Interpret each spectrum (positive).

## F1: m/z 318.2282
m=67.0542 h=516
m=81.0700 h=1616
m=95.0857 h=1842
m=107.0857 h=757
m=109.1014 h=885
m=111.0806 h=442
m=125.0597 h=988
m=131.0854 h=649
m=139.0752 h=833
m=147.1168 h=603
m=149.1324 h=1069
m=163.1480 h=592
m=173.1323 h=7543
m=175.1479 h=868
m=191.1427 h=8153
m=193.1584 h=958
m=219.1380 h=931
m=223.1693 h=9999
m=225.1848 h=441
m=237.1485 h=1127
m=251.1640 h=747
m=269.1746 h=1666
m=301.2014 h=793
Composition C16H32NO5+; not identified further. (p = 1.00). Eluted at 8.6 min.
Peak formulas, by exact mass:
  67.0542 = C5H7+
  81.0700 = C6H9+
  95.0857 = C7H11+
  107.0857 = C8H11+
  109.1014 = C8H13+
  111.0806 = C7H11O+
  125.0597 = C7H9O2+ loss of C9H23NO3
  131.0854 = C10H11+ loss of C6H21NO5
  139.0752 = C8H11O2+ loss of C8H21NO3
  147.1168 = C11H15+ loss of C5H17NO5
  149.1324 = C11H17+ loss of C5H15NO5
  163.1480 = C12H19+ loss of C4H13NO5
  173.1323 = C13H17+ loss of C3H15NO5
  175.1479 = C13H19+ loss of C3H13NO5
  191.1427 = C13H19O+ loss of C3H13NO4
  193.1584 = C13H21O+ loss of C3H11NO4
  219.1380 = C14H19O2+ loss of C2H13NO3
  223.1693 = C14H23O2+ loss of C2H9NO3
  225.1848 = C14H25O2+ loss of C2H7NO3
  237.1485 = C14H21O3+ loss of C2H11NO2
  251.1640 = C15H23O3+ loss of CH9NO2
  269.1746 = C15H25O4+ loss of CH7NO
  301.2014 = C16H29O5+ loss of NH3

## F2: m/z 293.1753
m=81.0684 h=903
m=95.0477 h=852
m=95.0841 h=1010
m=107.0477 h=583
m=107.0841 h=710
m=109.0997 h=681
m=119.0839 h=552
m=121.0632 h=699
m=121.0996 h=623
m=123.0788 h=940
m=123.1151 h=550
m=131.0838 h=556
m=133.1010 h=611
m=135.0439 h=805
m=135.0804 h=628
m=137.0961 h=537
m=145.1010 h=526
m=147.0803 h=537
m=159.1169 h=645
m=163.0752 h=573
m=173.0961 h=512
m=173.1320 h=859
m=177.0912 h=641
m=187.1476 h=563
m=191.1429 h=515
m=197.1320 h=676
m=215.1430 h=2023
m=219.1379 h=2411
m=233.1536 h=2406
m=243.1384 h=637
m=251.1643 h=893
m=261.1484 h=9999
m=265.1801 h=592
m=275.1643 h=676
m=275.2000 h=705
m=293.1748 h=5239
Composition C17H25O4+; not identified further. (p = 1.00). Eluted at 8.6 min.
Peak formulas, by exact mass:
  133.1010 = C10H13+ loss of C7H12O4
  135.0439 = C8H7O2+ loss of C9H18O2
  135.0804 = C9H11O+ loss of C8H14O3
  137.0961 = C9H13O+ loss of C8H12O3
  145.1010 = C11H13+ loss of C6H12O4
  147.0803 = C10H11O+ loss of C7H14O3
  159.1169 = C12H15+ loss of C5H10O4
  163.0752 = C10H11O2+ loss of C7H14O2
  173.0961 = C12H13O+ loss of C5H12O3
  173.1320 = C13H17+ loss of C4H8O4
  177.0912 = C11H13O2+ loss of C6H12O2
  187.1476 = C14H19+ loss of C3H6O4
  191.1429 = C13H19O+ loss of C4H6O3
  197.1320 = C15H17+ loss of C2H8O4
  215.1430 = C15H19O+ loss of C2H6O3
  219.1379 = C14H19O2+ loss of C3H6O2
  233.1536 = C15H21O2+ loss of C2H4O2
  243.1384 = C16H19O2+ loss of CH6O2
  251.1643 = C15H23O3+ loss of C2H2O
  261.1484 = C16H21O3+ loss of CH4O
  265.1801 = C16H25O3+ loss of CO
  275.1643 = C17H23O3+ loss of H2O
  293.1748 = C17H25O4+ (precursor)

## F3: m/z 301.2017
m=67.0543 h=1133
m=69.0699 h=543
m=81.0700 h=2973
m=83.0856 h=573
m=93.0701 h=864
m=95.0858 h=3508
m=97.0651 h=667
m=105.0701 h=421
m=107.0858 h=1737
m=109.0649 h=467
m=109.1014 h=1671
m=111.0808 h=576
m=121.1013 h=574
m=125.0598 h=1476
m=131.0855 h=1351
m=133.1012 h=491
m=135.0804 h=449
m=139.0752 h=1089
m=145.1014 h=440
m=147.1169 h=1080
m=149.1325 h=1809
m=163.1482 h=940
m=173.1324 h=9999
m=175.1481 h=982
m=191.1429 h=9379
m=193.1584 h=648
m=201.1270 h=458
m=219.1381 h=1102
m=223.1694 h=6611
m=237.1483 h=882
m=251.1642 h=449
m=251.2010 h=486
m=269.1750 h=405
Ion C16H29O5+, likely [M+H]+ of C16H28O5; structure open. (p = 0.96). Eluted at 8.7 min.
Peak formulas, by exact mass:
  67.0543 = C5H7+
  69.0699 = C5H9+
  81.0700 = C6H9+
  83.0856 = C6H11+
  93.0701 = C7H9+
  95.0858 = C7H11+
  97.0651 = C6H9O+
  105.0701 = C8H9+ loss of C8H20O5
  107.0858 = C8H11+ loss of C8H18O5
  109.0649 = C7H9O+ loss of C9H20O4
  109.1014 = C8H13+ loss of C8H16O5
  111.0808 = C7H11O+ loss of C9H18O4
  121.1013 = C9H13+ loss of C7H16O5
  125.0598 = C7H9O2+ loss of C9H20O3
  131.0855 = C10H11+ loss of C6H18O5
  133.1012 = C10H13+ loss of C6H16O5
  135.0804 = C9H11O+ loss of C7H18O4
  139.0752 = C8H11O2+ loss of C8H18O3
  145.1014 = C11H13+ loss of C5H16O5
  147.1169 = C11H15+ loss of C5H14O5
  149.1325 = C11H17+ loss of C5H12O5
  163.1482 = C12H19+ loss of C4H10O5
  173.1324 = C13H17+ loss of C3H12O5
  175.1481 = C13H19+ loss of C3H10O5
  191.1429 = C13H19O+ loss of C3H10O4
  193.1584 = C13H21O+ loss of C3H8O4
  201.1270 = C14H17O+ loss of C2H12O4
  219.1381 = C14H19O2+ loss of C2H10O3
  223.1694 = C14H23O2+ loss of C2H6O3
  237.1483 = C14H21O3+ loss of C2H8O2
  251.1642 = C15H23O3+ loss of CH6O2
  269.1750 = C15H25O4+ loss of CH4O

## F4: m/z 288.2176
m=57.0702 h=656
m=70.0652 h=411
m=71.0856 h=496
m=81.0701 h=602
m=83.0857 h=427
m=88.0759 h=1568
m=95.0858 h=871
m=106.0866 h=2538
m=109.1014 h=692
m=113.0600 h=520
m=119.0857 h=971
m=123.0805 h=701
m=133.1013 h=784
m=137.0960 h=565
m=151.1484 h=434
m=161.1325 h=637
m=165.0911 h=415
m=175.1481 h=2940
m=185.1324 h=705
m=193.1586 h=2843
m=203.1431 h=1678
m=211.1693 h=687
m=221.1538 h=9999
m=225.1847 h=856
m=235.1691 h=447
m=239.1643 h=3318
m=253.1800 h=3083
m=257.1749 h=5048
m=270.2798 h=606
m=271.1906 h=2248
Composition C15H30NO4+; not identified further. (p = 1.00). Eluted at 8.8 min.
Peak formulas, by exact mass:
  57.0702 = C4H9+
  71.0856 = C5H11+
  81.0701 = C6H9+
  83.0857 = C6H11+
  95.0858 = C7H11+ loss of C8H19NO4
  109.1014 = C8H13+ loss of C7H17NO4
  113.0600 = C6H9O2+ loss of C9H21NO2
  119.0857 = C9H11+ loss of C6H19NO4
  133.1013 = C10H13+ loss of C5H17NO4
  137.0960 = C9H13O+ loss of C6H17NO3
  151.1484 = C11H19+ loss of C4H11NO4
  161.1325 = C12H17+ loss of C3H13NO4
  175.1481 = C13H19+ loss of C2H11NO4
  185.1324 = C14H17+ loss of CH13NO4
  193.1586 = C13H21O+ loss of C2H9NO3
  203.1431 = C14H19O+ loss of CH11NO3
  211.1693 = C13H23O2+ loss of C2H7NO2
  221.1538 = C14H21O2+ loss of CH9NO2
  225.1847 = C14H25O2+ loss of CH5NO2
  235.1691 = C15H23O2+ loss of 2 H2O + NH3
  239.1643 = C14H23O3+ loss of CH7NO
  253.1800 = C15H25O3+ loss of H2O + NH3
  257.1749 = C14H25O4+ loss of CH5N
  271.1906 = C15H27O4+ loss of NH3

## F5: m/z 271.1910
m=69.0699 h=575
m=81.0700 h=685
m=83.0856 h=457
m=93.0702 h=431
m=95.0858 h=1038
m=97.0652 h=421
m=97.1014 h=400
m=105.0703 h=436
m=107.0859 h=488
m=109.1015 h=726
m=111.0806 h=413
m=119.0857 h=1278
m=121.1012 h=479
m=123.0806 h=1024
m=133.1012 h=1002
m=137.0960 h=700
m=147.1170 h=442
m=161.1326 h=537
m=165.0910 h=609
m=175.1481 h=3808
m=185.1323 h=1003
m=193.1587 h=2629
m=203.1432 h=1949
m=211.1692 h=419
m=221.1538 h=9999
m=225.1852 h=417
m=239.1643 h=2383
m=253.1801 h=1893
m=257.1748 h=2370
Composition C15H27O4+; not identified further. (p = 1.00). Eluted at 8.8 min.
Peak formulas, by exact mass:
  69.0699 = C5H9+
  81.0700 = C6H9+ loss of C9H18O4
  83.0856 = C6H11+ loss of C9H16O4
  93.0702 = C7H9+ loss of C8H18O4
  95.0858 = C7H11+ loss of C8H16O4
  97.0652 = C6H9O+ loss of C9H18O3
  97.1014 = C7H13+ loss of C8H14O4
  105.0703 = C8H9+ loss of C7H18O4
  107.0859 = C8H11+ loss of C7H16O4
  109.1015 = C8H13+ loss of C7H14O4
  111.0806 = C7H11O+ loss of C8H16O3
  119.0857 = C9H11+ loss of C6H16O4
  121.1012 = C9H13+ loss of C6H14O4
  133.1012 = C10H13+ loss of C5H14O4
  137.0960 = C9H13O+ loss of C6H14O3
  147.1170 = C11H15+ loss of C4H12O4
  161.1326 = C12H17+ loss of C3H10O4
  175.1481 = C13H19+ loss of C2H8O4
  185.1323 = C14H17+ loss of CH10O4
  193.1587 = C13H21O+ loss of C2H6O3
  203.1432 = C14H19O+ loss of CH8O3
  211.1692 = C13H23O2+ loss of C2H4O2
  221.1538 = C14H21O2+ loss of CH6O2
  225.1852 = C14H25O2+ loss of CH2O2
  239.1643 = C14H23O3+ loss of CH4O
  253.1801 = C15H25O3+ loss of H2O
  257.1748 = C14H25O4+ loss of CH2

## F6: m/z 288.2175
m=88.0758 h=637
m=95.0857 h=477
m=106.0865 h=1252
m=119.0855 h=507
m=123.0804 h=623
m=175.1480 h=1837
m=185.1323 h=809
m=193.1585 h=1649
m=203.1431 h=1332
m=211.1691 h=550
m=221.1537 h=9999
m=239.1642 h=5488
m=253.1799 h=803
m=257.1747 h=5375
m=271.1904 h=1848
Composition C15H30NO4+; not identified further. (p = 1.00). Eluted at 8.7 min.
Peak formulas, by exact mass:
  95.0857 = C7H11+ loss of C8H19NO4
  119.0855 = C9H11+ loss of C6H19NO4
  175.1480 = C13H19+ loss of C2H11NO4
  185.1323 = C14H17+ loss of CH13NO4
  193.1585 = C13H21O+ loss of C2H9NO3
  203.1431 = C14H19O+ loss of CH11NO3
  211.1691 = C13H23O2+ loss of C2H7NO2
  221.1537 = C14H21O2+ loss of CH9NO2
  239.1642 = C14H23O3+ loss of CH7NO
  253.1799 = C15H25O3+ loss of H2O + NH3
  257.1747 = C14H25O4+ loss of CH5N
  271.1904 = C15H27O4+ loss of NH3

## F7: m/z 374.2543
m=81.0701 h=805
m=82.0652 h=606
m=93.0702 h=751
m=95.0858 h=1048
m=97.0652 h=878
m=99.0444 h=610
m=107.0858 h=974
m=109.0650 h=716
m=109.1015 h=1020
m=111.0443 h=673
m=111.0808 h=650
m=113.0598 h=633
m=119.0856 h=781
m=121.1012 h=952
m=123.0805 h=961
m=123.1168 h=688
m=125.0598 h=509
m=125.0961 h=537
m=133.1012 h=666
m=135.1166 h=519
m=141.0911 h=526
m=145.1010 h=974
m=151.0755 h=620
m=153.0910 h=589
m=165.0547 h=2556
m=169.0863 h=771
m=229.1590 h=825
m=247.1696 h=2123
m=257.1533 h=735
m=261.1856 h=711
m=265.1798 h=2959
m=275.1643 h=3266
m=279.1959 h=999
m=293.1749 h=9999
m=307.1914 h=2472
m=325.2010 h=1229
Ion C19H36NO6+, likely [M+NH4]+ of C19H32O6; structure open. (p = 0.95). Eluted at 8.7 min.
Peak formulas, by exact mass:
  81.0701 = C6H9+
  93.0702 = C7H9+
  95.0858 = C7H11+
  97.0652 = C6H9O+
  99.0444 = C5H7O2+
  107.0858 = C8H11+
  109.0650 = C7H9O+
  109.1015 = C8H13+
  111.0443 = C6H7O2+
  111.0808 = C7H11O+
  113.0598 = C6H9O2+
  119.0856 = C9H11+
  121.1012 = C9H13+
  123.1168 = C9H15+
  125.0598 = C7H9O2+
  125.0961 = C8H13O+
  133.1012 = C10H13+
  135.1166 = C10H15+
  141.0911 = C8H13O2+
  145.1010 = C11H13+
  151.0755 = C9H11O2+
  153.0910 = C9H13O2+
  165.0547 = C9H9O3+
  169.0863 = C9H13O3+
  229.1590 = C16H21O+ loss of C3H15NO5
  247.1696 = C16H23O2+ loss of C3H13NO4
  257.1533 = C17H21O2+ loss of C2H15NO4
  261.1856 = C17H25O2+ loss of C2H11NO4
  265.1798 = C16H25O3+ loss of C3H11NO3
  275.1643 = C17H23O3+ loss of C2H13NO3
  279.1959 = C17H27O3+ loss of C2H9NO3
  293.1749 = C17H25O4+ loss of C2H11NO2
  307.1914 = C18H27O4+ loss of CH9NO2
  325.2010 = C18H29O5+ loss of CH7NO

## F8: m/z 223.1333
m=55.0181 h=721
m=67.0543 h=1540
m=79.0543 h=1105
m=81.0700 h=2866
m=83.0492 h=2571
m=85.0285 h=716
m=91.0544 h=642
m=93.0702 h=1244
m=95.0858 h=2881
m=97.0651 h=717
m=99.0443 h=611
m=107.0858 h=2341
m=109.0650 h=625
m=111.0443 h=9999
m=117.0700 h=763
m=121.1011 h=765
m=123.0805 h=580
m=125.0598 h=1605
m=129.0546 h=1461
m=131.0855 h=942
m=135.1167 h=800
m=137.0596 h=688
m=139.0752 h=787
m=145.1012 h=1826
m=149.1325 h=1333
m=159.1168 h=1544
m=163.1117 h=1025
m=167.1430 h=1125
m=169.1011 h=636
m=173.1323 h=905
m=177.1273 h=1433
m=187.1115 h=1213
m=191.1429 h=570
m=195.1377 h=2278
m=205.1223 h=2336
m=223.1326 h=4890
Composition C13H19O3+; not identified further. (p = 1.00). Eluted at 8.6 min.
Peak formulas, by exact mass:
  55.0181 = C3H3O+ loss of C10H16O2
  67.0543 = C5H7+ loss of C8H12O3
  79.0543 = C6H7+ loss of C7H12O3
  81.0700 = C6H9+ loss of C7H10O3
  83.0492 = C5H7O+ loss of C8H12O2
  85.0285 = C4H5O2+ loss of C9H14O
  91.0544 = C7H7+ loss of C6H12O3
  93.0702 = C7H9+ loss of C6H10O3
  95.0858 = C7H11+ loss of C6H8O3
  97.0651 = C6H9O+ loss of C7H10O2
  99.0443 = C5H7O2+ loss of C8H12O
  107.0858 = C8H11+ loss of C5H8O3
  109.0650 = C7H9O+ loss of C6H10O2
  111.0443 = C6H7O2+ loss of C7H12O
  117.0700 = C9H9+ loss of C4H10O3
  121.1011 = C9H13+ loss of C4H6O3
  125.0598 = C7H9O2+ loss of C6H10O
  129.0546 = C6H9O3+ loss of C7H10
  131.0855 = C10H11+ loss of C3H8O3
  135.1167 = C10H15+ loss of C3H4O3
  137.0596 = C8H9O2+ loss of C5H10O
  139.0752 = C8H11O2+ loss of C5H8O
  145.1012 = C11H13+ loss of C2H6O3
  149.1325 = C11H17+ loss of C2H2O3
  159.1168 = C12H15+ loss of CH2O2 + H2O
  163.1117 = C11H15O+ loss of C2H4O2
  167.1430 = C11H19O+ loss of C2O2
  169.1011 = C13H13+ loss of 3 H2O
  177.1273 = C12H17O+ loss of CH2O2
  187.1115 = C13H15O+ loss of 2 H2O
  195.1377 = C12H19O2+ loss of CO
  205.1223 = C13H17O2+ loss of H2O
  223.1326 = C13H19O3+ (precursor)

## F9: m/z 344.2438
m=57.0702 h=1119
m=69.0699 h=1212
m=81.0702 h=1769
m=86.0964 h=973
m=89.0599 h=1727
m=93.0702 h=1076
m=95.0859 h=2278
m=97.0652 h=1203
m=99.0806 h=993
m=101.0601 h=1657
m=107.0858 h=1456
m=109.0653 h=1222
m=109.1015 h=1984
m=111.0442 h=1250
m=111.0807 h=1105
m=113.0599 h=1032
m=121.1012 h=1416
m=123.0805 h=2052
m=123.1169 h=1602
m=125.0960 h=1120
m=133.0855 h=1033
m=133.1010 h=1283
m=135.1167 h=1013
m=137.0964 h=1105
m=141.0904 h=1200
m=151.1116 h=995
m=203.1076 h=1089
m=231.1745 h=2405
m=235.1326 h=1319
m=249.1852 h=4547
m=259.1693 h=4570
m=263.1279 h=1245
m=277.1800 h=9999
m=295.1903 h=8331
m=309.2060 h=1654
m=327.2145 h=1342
Composition C18H34NO5+; not identified further. (p = 1.00). Eluted at 8.7 min.
Peak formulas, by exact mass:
  57.0702 = C4H9+
  69.0699 = C5H9+
  81.0702 = C6H9+
  93.0702 = C7H9+
  95.0859 = C7H11+
  97.0652 = C6H9O+
  99.0806 = C6H11O+
  101.0601 = C5H9O2+
  107.0858 = C8H11+
  109.0653 = C7H9O+
  109.1015 = C8H13+
  111.0442 = C6H7O2+
  111.0807 = C7H11O+
  113.0599 = C6H9O2+
  121.1012 = C9H13+
  123.1169 = C9H15+
  125.0960 = C8H13O+
  133.1010 = C10H13+
  135.1167 = C10H15+
  137.0964 = C9H13O+
  141.0904 = C8H13O2+
  151.1116 = C10H15O+ loss of C8H19NO4
  231.1745 = C16H23O+ loss of C2H11NO4
  249.1852 = C16H25O2+ loss of C2H9NO3
  259.1693 = C17H23O2+ loss of CH11NO3
  277.1800 = C17H25O3+ loss of CH9NO2
  295.1903 = C17H27O4+ loss of CH7NO
  309.2060 = C18H29O4+ loss of H2O + NH3

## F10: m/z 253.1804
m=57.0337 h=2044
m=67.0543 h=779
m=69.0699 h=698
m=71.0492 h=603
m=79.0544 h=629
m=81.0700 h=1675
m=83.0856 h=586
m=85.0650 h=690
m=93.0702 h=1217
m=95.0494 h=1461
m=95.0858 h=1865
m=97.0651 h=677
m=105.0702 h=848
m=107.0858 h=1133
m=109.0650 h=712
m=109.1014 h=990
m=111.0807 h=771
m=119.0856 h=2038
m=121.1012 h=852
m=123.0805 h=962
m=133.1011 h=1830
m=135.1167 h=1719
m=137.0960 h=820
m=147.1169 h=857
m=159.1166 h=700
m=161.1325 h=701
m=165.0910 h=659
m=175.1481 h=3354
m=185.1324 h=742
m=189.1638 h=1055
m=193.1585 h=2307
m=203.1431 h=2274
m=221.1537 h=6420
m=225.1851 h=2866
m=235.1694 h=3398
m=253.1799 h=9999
Level 3: related to the [M+H]+ ion of Methyl jasmonate, CCC=CCC1C(=O)CCC1CC(=O)OC, with +C2H4 (+28.0313 Da). So [M+H]+ of C15H24O3. Treat the relationship as a lead only. Co-elutes with F4, which gives this ion as a fragment: possibly formed in the source. Eluted at 8.8 min.
Peak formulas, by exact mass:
  57.0337 = C3H5O+ loss of C12H20O2
  67.0543 = C5H7+ loss of C10H18O3
  69.0699 = C5H9+ loss of C10H16O3
  79.0544 = C6H7+ loss of C9H18O3
  81.0700 = C6H9+ loss of C9H16O3
  83.0856 = C6H11+ loss of C9H14O3
  85.0650 = C5H9O+ loss of C10H16O2
  93.0702 = C7H9+ loss of C8H16O3
  95.0494 = C6H7O+ loss of C9H18O2
  95.0858 = C7H11+ loss of C8H14O3
  97.0651 = C6H9O+ loss of C9H16O2
  105.0702 = C8H9+ loss of C7H16O3
  107.0858 = C8H11+ loss of C7H14O3
  109.0650 = C7H9O+ loss of C8H16O2
  109.1014 = C8H13+ loss of C7H12O3
  111.0807 = C7H11O+ loss of C8H14O2
  119.0856 = C9H11+ loss of C6H14O3
  121.1012 = C9H13+ loss of C6H12O3
  133.1011 = C10H13+ loss of C5H12O3
  135.1167 = C10H15+ loss of C5H10O3
  137.0960 = C9H13O+ loss of C6H12O2
  147.1169 = C11H15+ loss of C4H10O3
  159.1166 = C12H15+ loss of C3H10O3
  161.1325 = C12H17+ loss of C3H8O3
  165.0910 = C10H13O2+ loss of C5H12O
  175.1481 = C13H19+ loss of C2H6O3
  189.1638 = C14H21+ loss of CH2O2 + H2O
  193.1585 = C13H21O+ loss of C2H4O2
  203.1431 = C14H19O+ loss of CH6O2
  221.1537 = C14H21O2+ loss of CH4O
  235.1694 = C15H23O2+ loss of H2O
  253.1799 = C15H25O3+ (precursor)

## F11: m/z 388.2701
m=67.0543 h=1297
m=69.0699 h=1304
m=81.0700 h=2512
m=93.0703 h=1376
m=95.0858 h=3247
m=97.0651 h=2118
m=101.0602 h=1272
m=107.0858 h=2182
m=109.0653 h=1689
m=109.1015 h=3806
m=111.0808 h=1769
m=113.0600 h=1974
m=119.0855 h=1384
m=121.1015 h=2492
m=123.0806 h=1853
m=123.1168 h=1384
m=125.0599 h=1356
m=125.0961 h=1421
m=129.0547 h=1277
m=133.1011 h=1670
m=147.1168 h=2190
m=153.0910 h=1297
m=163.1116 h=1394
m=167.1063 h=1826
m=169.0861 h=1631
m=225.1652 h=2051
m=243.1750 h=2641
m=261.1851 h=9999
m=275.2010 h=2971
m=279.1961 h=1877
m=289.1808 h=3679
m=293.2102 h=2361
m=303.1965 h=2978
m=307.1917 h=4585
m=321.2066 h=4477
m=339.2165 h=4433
Ion C20H38NO6+, likely [M+NH4]+ of C20H34O6; structure open. (p = 0.92). Eluted at 8.8 min.
Peak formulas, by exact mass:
  67.0543 = C5H7+
  69.0699 = C5H9+
  81.0700 = C6H9+
  93.0703 = C7H9+
  95.0858 = C7H11+
  97.0651 = C6H9O+
  101.0602 = C5H9O2+
  107.0858 = C8H11+
  109.0653 = C7H9O+
  109.1015 = C8H13+
  111.0808 = C7H11O+
  113.0600 = C6H9O2+
  119.0855 = C9H11+
  121.1015 = C9H13+
  123.1168 = C9H15+
  125.0599 = C7H9O2+
  125.0961 = C8H13O+
  129.0547 = C6H9O3+
  133.1011 = C10H13+
  147.1168 = C11H15+
  153.0910 = C9H13O2+
  163.1116 = C11H15O+
  167.1063 = C10H15O2+
  169.0861 = C9H13O3+
  243.1750 = C17H23O+ loss of C3H15NO5
  261.1851 = C17H25O2+ loss of C3H13NO4
  275.2010 = C18H27O2+ loss of C2H11NO4
  279.1961 = C17H27O3+ loss of C3H11NO3
  289.1808 = C18H25O3+ loss of C2H13NO3
  293.2102 = C18H29O3+ loss of C2H9NO3
  303.1965 = C19H27O3+ loss of CH11NO3
  307.1917 = C18H27O4+ loss of C2H11NO2
  321.2066 = C19H29O4+ loss of CH9NO2
  339.2165 = C19H31O5+ loss of CH7NO

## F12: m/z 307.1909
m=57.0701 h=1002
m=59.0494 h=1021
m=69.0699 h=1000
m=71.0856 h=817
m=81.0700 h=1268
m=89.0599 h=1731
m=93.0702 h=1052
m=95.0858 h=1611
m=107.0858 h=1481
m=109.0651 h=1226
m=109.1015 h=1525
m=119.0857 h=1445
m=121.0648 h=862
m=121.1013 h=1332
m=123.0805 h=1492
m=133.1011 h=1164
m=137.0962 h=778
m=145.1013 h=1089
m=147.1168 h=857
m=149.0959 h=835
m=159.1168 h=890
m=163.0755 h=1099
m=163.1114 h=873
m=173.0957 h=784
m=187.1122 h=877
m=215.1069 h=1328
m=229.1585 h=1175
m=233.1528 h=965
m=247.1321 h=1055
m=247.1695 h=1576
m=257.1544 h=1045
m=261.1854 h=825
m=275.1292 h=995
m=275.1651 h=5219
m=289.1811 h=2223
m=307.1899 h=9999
Composition C18H27O4+; not identified further. Possibly formed in the source. (p = 1.00). Eluted at 8.7 min.
Peak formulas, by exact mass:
  57.0701 = C4H9+
  59.0494 = C3H7O+
  69.0699 = C5H9+
  71.0856 = C5H11+
  81.0700 = C6H9+
  93.0702 = C7H9+
  95.0858 = C7H11+
  107.0858 = C8H11+
  109.0651 = C7H9O+ loss of C11H18O3
  109.1015 = C8H13+ loss of C10H14O4
  119.0857 = C9H11+ loss of C9H16O4
  121.0648 = C8H9O+ loss of C10H18O3
  121.1013 = C9H13+ loss of C9H14O4
  133.1011 = C10H13+ loss of C8H14O4
  137.0962 = C9H13O+ loss of C9H14O3
  145.1013 = C11H13+ loss of C7H14O4
  147.1168 = C11H15+ loss of C7H12O4
  149.0959 = C10H13O+ loss of C8H14O3
  159.1168 = C12H15+ loss of C6H12O4
  163.0755 = C10H11O2+ loss of C8H16O2
  163.1114 = C11H15O+ loss of C7H12O3
  173.0957 = C12H13O+ loss of C6H14O3
  187.1122 = C13H15O+ loss of C5H12O3
  229.1585 = C16H21O+ loss of C2H6O3
  247.1321 = C15H19O3+ loss of C3H8O
  247.1695 = C16H23O2+ loss of C2H4O2
  257.1544 = C17H21O2+ loss of CH6O2
  261.1854 = C17H25O2+ loss of CH2O2
  275.1651 = C17H23O3+ loss of CH4O
  289.1811 = C18H25O3+ loss of H2O
  307.1899 = C18H27O4+ (precursor)

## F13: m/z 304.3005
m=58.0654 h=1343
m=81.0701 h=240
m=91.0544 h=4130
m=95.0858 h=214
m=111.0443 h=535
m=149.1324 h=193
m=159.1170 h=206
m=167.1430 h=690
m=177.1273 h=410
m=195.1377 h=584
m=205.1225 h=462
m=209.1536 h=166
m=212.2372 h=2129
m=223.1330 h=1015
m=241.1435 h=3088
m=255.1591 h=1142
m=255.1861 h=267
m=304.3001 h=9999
Benzododecinium, CCCCCCCCCCCC[N+](C)(C)Cc1ccccc1 or a close isomer (C21H38N, [M]+). (p = 0.90). Eluted at 8.7 min.
Structure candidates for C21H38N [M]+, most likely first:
  Benzododecinium, CCCCCCCCCCCC[N+](C)(C)Cc1ccccc1 0.13
  none of these 0.87
Peak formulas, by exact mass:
  58.0654 = C3H8N+
  81.0701 = C6H9+
  91.0544 = C7H7+
  95.0858 = C7H11+
  149.1324 = C11H17+ loss of C10H21N
  159.1170 = C12H15+ loss of C9H23N
  212.2372 = C14H30N+ loss of C7H8
  304.3001 = C21H38N+ (precursor)

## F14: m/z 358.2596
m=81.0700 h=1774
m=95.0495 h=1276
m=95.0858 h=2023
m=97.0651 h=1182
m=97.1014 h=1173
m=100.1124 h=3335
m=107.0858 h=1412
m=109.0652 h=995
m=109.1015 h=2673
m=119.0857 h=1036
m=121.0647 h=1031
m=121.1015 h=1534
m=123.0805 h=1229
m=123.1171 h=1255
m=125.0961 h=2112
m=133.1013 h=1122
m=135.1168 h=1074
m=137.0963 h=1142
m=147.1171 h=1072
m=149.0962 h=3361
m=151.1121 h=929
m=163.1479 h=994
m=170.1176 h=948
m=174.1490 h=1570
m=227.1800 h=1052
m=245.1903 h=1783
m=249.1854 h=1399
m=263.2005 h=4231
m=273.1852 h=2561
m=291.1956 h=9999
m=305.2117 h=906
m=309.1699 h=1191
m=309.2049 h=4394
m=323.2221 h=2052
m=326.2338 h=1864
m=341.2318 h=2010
Composition C19H36NO5+; not identified further. (p = 1.00). Eluted at 8.8 min.
Peak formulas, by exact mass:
  81.0700 = C6H9+
  95.0495 = C6H7O+
  95.0858 = C7H11+
  97.0651 = C6H9O+
  97.1014 = C7H13+
  107.0858 = C8H11+
  109.0652 = C7H9O+
  109.1015 = C8H13+
  119.0857 = C9H11+
  121.0647 = C8H9O+
  121.1015 = C9H13+
  123.1171 = C9H15+
  125.0961 = C8H13O+
  133.1013 = C10H13+
  135.1168 = C10H15+
  137.0963 = C9H13O+
  147.1171 = C11H15+
  149.0962 = C10H13O+
  151.1121 = C10H15O+
  163.1479 = C12H19+ loss of C7H17NO5
  170.1176 = C9H16NO2+ loss of C10H20O3
  174.1490 = C9H20NO2+ loss of C10H16O3
  227.1800 = C17H23+ loss of C2H13NO5
  245.1903 = C17H25O+ loss of C2H11NO4
  249.1854 = C16H25O2+ loss of C3H11NO3
  263.2005 = C17H27O2+ loss of C2H9NO3
  273.1852 = C18H25O2+ loss of CH11NO3
  291.1956 = C18H27O3+ loss of CH9NO2
  305.2117 = C19H29O3+ loss of 2 H2O + NH3
  323.2221 = C19H31O4+ loss of H2O + NH3
  326.2338 = C18H32NO4+ loss of CH4O
  341.2318 = C19H33O5+ loss of NH3

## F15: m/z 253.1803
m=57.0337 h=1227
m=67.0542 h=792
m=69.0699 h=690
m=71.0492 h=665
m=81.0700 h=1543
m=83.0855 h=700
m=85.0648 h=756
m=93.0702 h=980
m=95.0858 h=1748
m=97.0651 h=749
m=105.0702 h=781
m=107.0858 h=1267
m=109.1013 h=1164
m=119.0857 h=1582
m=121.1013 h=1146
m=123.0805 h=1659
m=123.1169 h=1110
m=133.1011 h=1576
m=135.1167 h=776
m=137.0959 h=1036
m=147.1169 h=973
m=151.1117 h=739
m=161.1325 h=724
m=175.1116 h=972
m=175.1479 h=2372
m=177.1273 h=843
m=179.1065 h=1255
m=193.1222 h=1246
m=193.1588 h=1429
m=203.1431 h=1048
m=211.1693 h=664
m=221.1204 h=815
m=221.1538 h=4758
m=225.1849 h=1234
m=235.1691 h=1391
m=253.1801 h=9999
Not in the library, but it fragments like Methyl jasmonate (CCC=CCC1C(=O)CCC1CC(=O)OC) offset by +28.0313 = +C2H4. Likely C15H24O3, observed as [M+H]+. The formula is firmer than the structure. Eluted at 8.6 min.
Peak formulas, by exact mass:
  57.0337 = C3H5O+ loss of C12H20O2
  67.0542 = C5H7+ loss of C10H18O3
  69.0699 = C5H9+ loss of C10H16O3
  81.0700 = C6H9+ loss of C9H16O3
  83.0855 = C6H11+ loss of C9H14O3
  85.0648 = C5H9O+ loss of C10H16O2
  93.0702 = C7H9+ loss of C8H16O3
  95.0858 = C7H11+ loss of C8H14O3
  97.0651 = C6H9O+ loss of C9H16O2
  105.0702 = C8H9+ loss of C7H16O3
  107.0858 = C8H11+ loss of C7H14O3
  109.1013 = C8H13+ loss of C7H12O3
  119.0857 = C9H11+ loss of C6H14O3
  121.1013 = C9H13+ loss of C6H12O3
  123.1169 = C9H15+ loss of C6H10O3
  133.1011 = C10H13+ loss of C5H12O3
  135.1167 = C10H15+ loss of C5H10O3
  137.0959 = C9H13O+ loss of C6H12O2
  147.1169 = C11H15+ loss of C4H10O3
  151.1117 = C10H15O+ loss of C5H10O2
  161.1325 = C12H17+ loss of C3H8O3
  175.1116 = C12H15O+ loss of C3H10O2
  175.1479 = C13H19+ loss of C2H6O3
  177.1273 = C12H17O+ loss of C3H8O2
  179.1065 = C11H15O2+ loss of C4H10O
  193.1222 = C12H17O2+ loss of C3H8O
  193.1588 = C13H21O+ loss of C2H4O2
  203.1431 = C14H19O+ loss of CH6O2
  221.1538 = C14H21O2+ loss of CH4O
  235.1691 = C15H23O2+ loss of H2O
  253.1801 = C15H25O3+ (precursor)

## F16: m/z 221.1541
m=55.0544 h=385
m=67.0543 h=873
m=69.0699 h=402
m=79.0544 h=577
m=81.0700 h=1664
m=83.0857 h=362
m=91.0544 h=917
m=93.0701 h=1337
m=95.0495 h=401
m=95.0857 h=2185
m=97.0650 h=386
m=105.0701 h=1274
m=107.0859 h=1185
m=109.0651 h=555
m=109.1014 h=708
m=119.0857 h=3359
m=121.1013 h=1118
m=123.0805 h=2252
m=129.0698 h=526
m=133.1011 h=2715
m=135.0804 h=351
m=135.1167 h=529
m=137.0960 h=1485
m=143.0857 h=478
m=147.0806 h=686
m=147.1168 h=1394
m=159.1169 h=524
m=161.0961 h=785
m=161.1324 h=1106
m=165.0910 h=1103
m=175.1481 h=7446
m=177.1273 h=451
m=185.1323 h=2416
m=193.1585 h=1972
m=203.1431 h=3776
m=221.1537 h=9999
Composition C14H21O2+; not identified further. (p = 1.00) May be an in-source fragment of F10. Eluted at 8.8 min.
Peak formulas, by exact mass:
  55.0544 = C4H7+ loss of C10H14O2
  67.0543 = C5H7+ loss of C9H14O2
  69.0699 = C5H9+ loss of C9H12O2
  79.0544 = C6H7+ loss of C8H14O2
  81.0700 = C6H9+ loss of C8H12O2
  83.0857 = C6H11+ loss of C8H10O2
  91.0544 = C7H7+ loss of C7H14O2
  93.0701 = C7H9+ loss of C7H12O2
  95.0495 = C6H7O+ loss of C8H14O
  95.0857 = C7H11+ loss of C7H10O2
  97.0650 = C6H9O+ loss of C8H12O
  105.0701 = C8H9+ loss of C6H12O2
  107.0859 = C8H11+ loss of C6H10O2
  109.0651 = C7H9O+ loss of C7H12O
  109.1014 = C8H13+ loss of C6H8O2
  119.0857 = C9H11+ loss of C5H10O2
  121.1013 = C9H13+ loss of C5H8O2
  133.1011 = C10H13+ loss of C4H8O2
  135.0804 = C9H11O+ loss of C5H10O
  135.1167 = C10H15+ loss of C4H6O2
  137.0960 = C9H13O+ loss of C5H8O
  143.0857 = C11H11+ loss of C3H10O2
  147.0806 = C10H11O+ loss of C4H10O
  147.1168 = C11H15+ loss of C3H6O2
  159.1169 = C12H15+ loss of C2H6O2
  161.0961 = C11H13O+ loss of C3H8O
  161.1324 = C12H17+ loss of C2H4O2
  165.0910 = C10H13O2+ loss of C4H8
  175.1481 = C13H19+ loss of CH2O2
  177.1273 = C12H17O+ loss of C2H4O
  185.1323 = C14H17+ loss of 2 H2O
  193.1585 = C13H21O+ loss of CO
  203.1431 = C14H19O+ loss of H2O
  221.1537 = C14H21O2+ (precursor)

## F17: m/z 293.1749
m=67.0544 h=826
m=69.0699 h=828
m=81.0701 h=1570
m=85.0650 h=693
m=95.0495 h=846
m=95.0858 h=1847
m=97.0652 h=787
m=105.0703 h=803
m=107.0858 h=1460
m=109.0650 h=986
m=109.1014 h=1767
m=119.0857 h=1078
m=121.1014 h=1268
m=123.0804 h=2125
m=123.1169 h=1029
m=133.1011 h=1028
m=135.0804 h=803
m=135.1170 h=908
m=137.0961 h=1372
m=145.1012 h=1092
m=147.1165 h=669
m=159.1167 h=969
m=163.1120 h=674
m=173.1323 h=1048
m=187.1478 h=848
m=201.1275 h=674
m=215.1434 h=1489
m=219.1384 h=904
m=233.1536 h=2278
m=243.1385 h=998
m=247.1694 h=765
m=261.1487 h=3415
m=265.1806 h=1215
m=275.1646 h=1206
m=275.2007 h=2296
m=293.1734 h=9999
Composition C17H25O4+; not identified further. (p = 1.00). Eluted at 8.7 min.
Peak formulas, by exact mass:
  67.0544 = C5H7+
  69.0699 = C5H9+
  81.0701 = C6H9+
  85.0650 = C5H9O+
  95.0495 = C6H7O+ loss of C11H18O3
  95.0858 = C7H11+ loss of C10H14O4
  97.0652 = C6H9O+ loss of C11H16O3
  105.0703 = C8H9+ loss of C9H16O4
  107.0858 = C8H11+ loss of C9H14O4
  109.0650 = C7H9O+ loss of C10H16O3
  109.1014 = C8H13+ loss of C9H12O4
  119.0857 = C9H11+ loss of C8H14O4
  121.1014 = C9H13+ loss of C8H12O4
  123.1169 = C9H15+ loss of C8H10O4
  133.1011 = C10H13+ loss of C7H12O4
  135.0804 = C9H11O+ loss of C8H14O3
  135.1170 = C10H15+ loss of C7H10O4
  137.0961 = C9H13O+ loss of C8H12O3
  145.1012 = C11H13+ loss of C6H12O4
  147.1165 = C11H15+ loss of C6H10O4
  159.1167 = C12H15+ loss of C5H10O4
  163.1120 = C11H15O+ loss of C6H10O3
  173.1323 = C13H17+ loss of C4H8O4
  187.1478 = C14H19+ loss of C3H6O4
  201.1275 = C14H17O+ loss of C3H8O3
  215.1434 = C15H19O+ loss of C2H6O3
  219.1384 = C14H19O2+ loss of C3H6O2
  233.1536 = C15H21O2+ loss of C2H4O2
  243.1385 = C16H19O2+ loss of CH6O2
  247.1694 = C16H23O2+ loss of CH2O2
  261.1487 = C16H21O3+ loss of CH4O
  265.1806 = C16H25O3+ loss of CO
  275.1646 = C17H23O3+ loss of H2O
  293.1734 = C17H25O4+ (precursor)

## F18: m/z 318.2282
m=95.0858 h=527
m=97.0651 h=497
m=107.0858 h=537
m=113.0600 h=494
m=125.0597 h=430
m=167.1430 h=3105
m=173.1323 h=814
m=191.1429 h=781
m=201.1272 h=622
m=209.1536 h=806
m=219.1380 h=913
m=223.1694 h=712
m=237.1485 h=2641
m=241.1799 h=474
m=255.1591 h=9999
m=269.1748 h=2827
Composition C16H32NO5+; not identified further. (p = 1.00). Eluted at 8.8 min.
Peak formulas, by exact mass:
  95.0858 = C7H11+
  97.0651 = C6H9O+
  107.0858 = C8H11+
  113.0600 = C6H9O2+
  125.0597 = C7H9O2+ loss of C9H23NO3
  167.1430 = C11H19O+ loss of C5H13NO4
  173.1323 = C13H17+ loss of C3H15NO5
  191.1429 = C13H19O+ loss of C3H13NO4
  201.1272 = C14H17O+ loss of C2H15NO4
  209.1536 = C13H21O2+ loss of C3H11NO3
  219.1380 = C14H19O2+ loss of C2H13NO3
  223.1694 = C14H23O2+ loss of C2H9NO3
  237.1485 = C14H21O3+ loss of C2H11NO2
  241.1799 = C14H25O3+ loss of C2H7NO2
  255.1591 = C14H23O4+ loss of C2H9NO
  269.1748 = C15H25O4+ loss of CH7NO

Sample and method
Listed for the study as a whole: environmental samples, Synechococcus
Instrument: Q Exactive
Method: positive mode, Q Exactive, MS2 DDA
Material: marine DOM extract with 15 ug/mL algae extract added
Data set: DOM LCMS Interlab Ring Trial - Lab 2
